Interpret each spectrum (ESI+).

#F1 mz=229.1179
69.0705 (10, C5H9+), 70.0293 (4), 86.0968 (79, C5H12N+), 98.0239 (33, C4H4NO2+), 113.0595 (5, C6H9O2+), 115.0502 (18, C4H7N2O2+), 127.0500 (8, C5H7N2O2+), 132.1017 (4), 166.0855 (7, C9H12NO2+ loss of CH5NO2), 183.1122 (100, C9H15N2O2+ loss of CH2O2)
Result: C10H17N2O4+; most likely C10H16N2O4 as [M+H]+. No structure assigned. Class: Carboxylic acids and derivatives. Eluted at 15.3 min.
Candidates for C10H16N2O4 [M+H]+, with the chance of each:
  CC(C)CC(NC(=O)C=CC(N)=O)C(=O)O (in silico): 0.16
  CCC(C)C(NC(=O)C=CC(N)=O)C(=O)O (in silico): 0.05
  not listed: 0.79

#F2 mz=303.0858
62.9978 (3), 68.9977 (5, C3HO2+), 73.8984 (3), 111.0077 (65, C5H3O3+), 128.1062 (4), 154.0004 (4), 155.8909 (3), 169.0594 (4), 175.0748 (85, C11H11O2+), 177.0542 (6, C10H9O3+), 187.0747 (18, C12H11O2+), 199.0750 (9, C13H11O2+), 201.0538 (15, C12H9O3+), 211.2534 (4), 215.0694 (100, C13H11O3+ loss of C3H4O3), 219.0659 (17, C12H11O4+ loss of C4H4O2), 234.9333 (4), 239.0689 (6, C15H11O3+ loss of CH2O2 + H2O), 243.0654 (19, C14H11O4+ loss of C2H4O2), 261.0748 (61, C14H13O5+ loss of C2H2O), 267.0643 (16, C16H11O4+ loss of 2 H2O), 285.0742 (11, C16H13O5+ loss of H2O), 303.0839 (9, C16H15O6+ (precursor))
Result: C16H15O6+; most likely C16H14O6 as [M+H]+. No structure assigned. Eluted at 15.3 min.
Candidates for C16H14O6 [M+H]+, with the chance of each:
  CC1(O)CC(=O)c2c(Cc3cc(O)cc(=O)o3)cccc2O1: 0.26
  Mutactin, Cc1cc(O)c2c(c1-c1cc(=O)cc(O)o1)CC(O)CC2=O: 0.11
  CC1(O)CC(=O)c2c(O)cccc2C1c1cc(O)cc(=O)o1: 0.11
  not listed: 0.52

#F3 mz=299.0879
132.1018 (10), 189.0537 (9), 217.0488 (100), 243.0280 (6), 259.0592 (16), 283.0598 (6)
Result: Unknown. Eluted at 15.3 min.

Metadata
Organism or sample type: Streptomyces coelicolor
Acquired on: Diones UltiMate 3000
Preparation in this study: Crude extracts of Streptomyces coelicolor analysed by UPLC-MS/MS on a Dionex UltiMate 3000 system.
Study: Streptomyces data August 2019
MassIVE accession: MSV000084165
